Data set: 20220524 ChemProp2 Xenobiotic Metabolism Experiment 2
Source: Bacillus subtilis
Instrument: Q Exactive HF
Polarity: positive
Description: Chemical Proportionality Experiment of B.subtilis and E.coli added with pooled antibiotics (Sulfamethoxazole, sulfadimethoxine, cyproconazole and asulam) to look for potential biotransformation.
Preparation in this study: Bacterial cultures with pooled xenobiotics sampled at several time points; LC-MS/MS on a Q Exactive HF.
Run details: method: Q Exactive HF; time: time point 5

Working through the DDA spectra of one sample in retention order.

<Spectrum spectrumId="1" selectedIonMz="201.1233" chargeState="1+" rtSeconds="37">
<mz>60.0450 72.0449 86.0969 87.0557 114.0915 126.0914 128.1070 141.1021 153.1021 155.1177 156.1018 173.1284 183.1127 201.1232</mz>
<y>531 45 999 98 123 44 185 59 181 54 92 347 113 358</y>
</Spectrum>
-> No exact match. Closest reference: Serylleucine, CC(C)CC(NC(=O)C(N)CO)C(=O)O ([M+H]+ 219.1339), shifted by -18.0106 (-H2O). 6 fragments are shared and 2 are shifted. That gives C9H17N2O3+. The link is tentative.

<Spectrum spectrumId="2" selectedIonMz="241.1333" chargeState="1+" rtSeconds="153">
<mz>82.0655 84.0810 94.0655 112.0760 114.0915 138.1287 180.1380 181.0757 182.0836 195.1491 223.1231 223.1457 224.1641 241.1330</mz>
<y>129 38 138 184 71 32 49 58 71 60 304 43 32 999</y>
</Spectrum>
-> Ion C15H17N2O+, likely [M+H]+ of C15H16N2O; structure open.
Structure candidates for C15H16N2O [M+H]+, most likely first: 4-(9H-pyrido[3,4-b]indol-1-yl)butan-1-ol, OCCCCc1nccc2c1[nH]c1ccccc12, p=0.22 | CC(O)CCc1nccc2c1[nH]c1ccccc12 (in silico), p=0.03 | 2-methyl-3-(9H-pyrido[3,4-b]indol-1-yl)propan-1-ol, CC(CO)Cc1nccc2c1[nH]c1ccccc12, p=0.03 | not listed, p=0.72

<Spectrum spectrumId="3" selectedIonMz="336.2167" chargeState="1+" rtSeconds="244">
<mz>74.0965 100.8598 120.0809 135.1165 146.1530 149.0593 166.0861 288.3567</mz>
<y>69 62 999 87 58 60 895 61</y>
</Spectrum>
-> Ion C19H30NO4+, likely [M+H]+ of C19H29NO4; structure open. Class: Carboxylic acids and derivatives.
Structure candidates for C19H29NO4 [M+H]+, most likely first: CC(O)CCCCCCCC(=O)NC(Cc1ccccc1)C(=O)O (in silico), p=0.09 | 3-hydroxydecanoyl phenylalanine, CCCCCCCC(O)CC(=O)NC(Cc1ccccc1)C(=O)O (in silico), p=0.04 | not listed, p=0.87

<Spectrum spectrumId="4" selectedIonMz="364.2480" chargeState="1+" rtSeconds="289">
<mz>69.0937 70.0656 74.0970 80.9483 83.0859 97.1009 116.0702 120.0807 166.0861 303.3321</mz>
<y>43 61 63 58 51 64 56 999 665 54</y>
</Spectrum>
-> Ion C21H34NO4+, likely [M+H]+ of C21H33NO4; structure open.
Structure candidates for C21H33NO4 [M+H]+, most likely first: 2-(12-hydroxydodecanoylamino)-3-phenylpropanoic acid, O=C(CCCCCCCCCCCO)NC(Cc1ccccc1)C(=O)O, p=0.12 | 3-hydroxylauroyl phenylalanine, CCCCCCCCCC(O)CC(=O)NC(Cc1ccccc1)C(=O)O (in silico), p=0.04 | not listed, p=0.84

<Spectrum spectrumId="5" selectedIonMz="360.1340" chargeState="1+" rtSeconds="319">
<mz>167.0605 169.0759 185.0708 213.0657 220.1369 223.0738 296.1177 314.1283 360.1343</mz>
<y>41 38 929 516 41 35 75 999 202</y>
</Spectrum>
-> The ion is C21H18N3O3+. Class: Carboxylic acids and derivatives.

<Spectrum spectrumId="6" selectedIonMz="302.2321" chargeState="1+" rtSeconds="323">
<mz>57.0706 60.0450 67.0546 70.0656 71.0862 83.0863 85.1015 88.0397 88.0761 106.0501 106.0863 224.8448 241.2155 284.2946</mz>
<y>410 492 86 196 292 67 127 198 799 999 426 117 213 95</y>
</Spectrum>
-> [M+H]+ of C16H31NO4. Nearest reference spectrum Ser-C13:0, CCCCCCCCCCCCC(=O)NC(CO)C(=O)O; the fit is partial, so an isomer is as likely. Chain, branch and double-bond positions are not determined.

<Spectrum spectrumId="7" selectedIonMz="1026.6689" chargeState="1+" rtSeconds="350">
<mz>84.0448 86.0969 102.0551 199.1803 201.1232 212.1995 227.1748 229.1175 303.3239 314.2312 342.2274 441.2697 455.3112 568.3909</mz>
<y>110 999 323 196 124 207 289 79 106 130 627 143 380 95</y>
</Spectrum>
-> The ion is C51H92N7O14+. Class: Carboxylic acids and derivatives.

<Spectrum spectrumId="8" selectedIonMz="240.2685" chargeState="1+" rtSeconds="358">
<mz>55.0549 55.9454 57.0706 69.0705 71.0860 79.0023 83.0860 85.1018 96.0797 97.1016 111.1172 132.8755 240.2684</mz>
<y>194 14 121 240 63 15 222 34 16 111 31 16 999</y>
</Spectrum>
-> The ion is C16H34N+.

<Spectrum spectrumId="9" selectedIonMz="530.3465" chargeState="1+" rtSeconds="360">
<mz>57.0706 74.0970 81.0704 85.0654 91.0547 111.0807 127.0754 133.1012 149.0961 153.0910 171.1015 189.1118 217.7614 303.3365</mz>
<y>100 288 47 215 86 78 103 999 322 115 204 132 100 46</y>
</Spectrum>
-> The ion is C31H48NO6+. Class: Benzene and substituted derivatives.

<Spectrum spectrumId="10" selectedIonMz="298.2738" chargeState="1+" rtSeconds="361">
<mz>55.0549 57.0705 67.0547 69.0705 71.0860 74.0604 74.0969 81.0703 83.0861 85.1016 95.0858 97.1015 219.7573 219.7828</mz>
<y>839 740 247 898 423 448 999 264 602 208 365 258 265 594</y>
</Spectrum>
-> The ion is C18H36NO2+.

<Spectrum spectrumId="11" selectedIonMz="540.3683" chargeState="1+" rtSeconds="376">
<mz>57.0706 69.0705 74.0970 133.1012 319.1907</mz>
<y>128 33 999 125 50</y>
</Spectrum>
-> The ion is best explained as C33H50NO5+.

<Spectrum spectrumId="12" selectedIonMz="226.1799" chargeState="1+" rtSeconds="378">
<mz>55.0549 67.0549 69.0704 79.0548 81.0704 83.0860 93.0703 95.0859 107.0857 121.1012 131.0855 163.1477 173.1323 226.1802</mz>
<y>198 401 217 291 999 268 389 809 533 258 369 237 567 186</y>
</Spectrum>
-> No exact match. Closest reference: Brassylic acid, O=C(O)CCCCCCCCCCCC(=O)O ([M+H-H2O]+ 227.1642), shifted by -0.9840 (+HN -O). 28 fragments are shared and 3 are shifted. Ion formula C13H24NO2+. Likely change: O replaced by NH (such as acid to amide). Treat the relationship as a lead only.

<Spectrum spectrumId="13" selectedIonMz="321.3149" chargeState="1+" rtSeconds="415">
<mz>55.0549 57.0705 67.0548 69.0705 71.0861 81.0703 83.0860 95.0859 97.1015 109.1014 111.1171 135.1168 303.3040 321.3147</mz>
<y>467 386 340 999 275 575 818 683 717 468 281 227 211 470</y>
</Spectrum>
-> The ion is C22H41O+. Class: Fatty Acyls.

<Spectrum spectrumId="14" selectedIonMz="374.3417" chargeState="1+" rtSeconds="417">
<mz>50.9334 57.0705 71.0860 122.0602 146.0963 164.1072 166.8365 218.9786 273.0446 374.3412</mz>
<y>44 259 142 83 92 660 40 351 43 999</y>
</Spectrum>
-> Ion C25H44NO+, likely [M+H]+ of C25H43NO; structure open.

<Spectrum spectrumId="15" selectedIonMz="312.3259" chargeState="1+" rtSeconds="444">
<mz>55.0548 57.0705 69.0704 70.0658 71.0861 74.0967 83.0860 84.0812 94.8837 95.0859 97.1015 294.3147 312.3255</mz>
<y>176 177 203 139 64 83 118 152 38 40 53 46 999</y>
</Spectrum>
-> Ion C20H42NO+, likely [M+H]+ of C20H41NO; structure open.
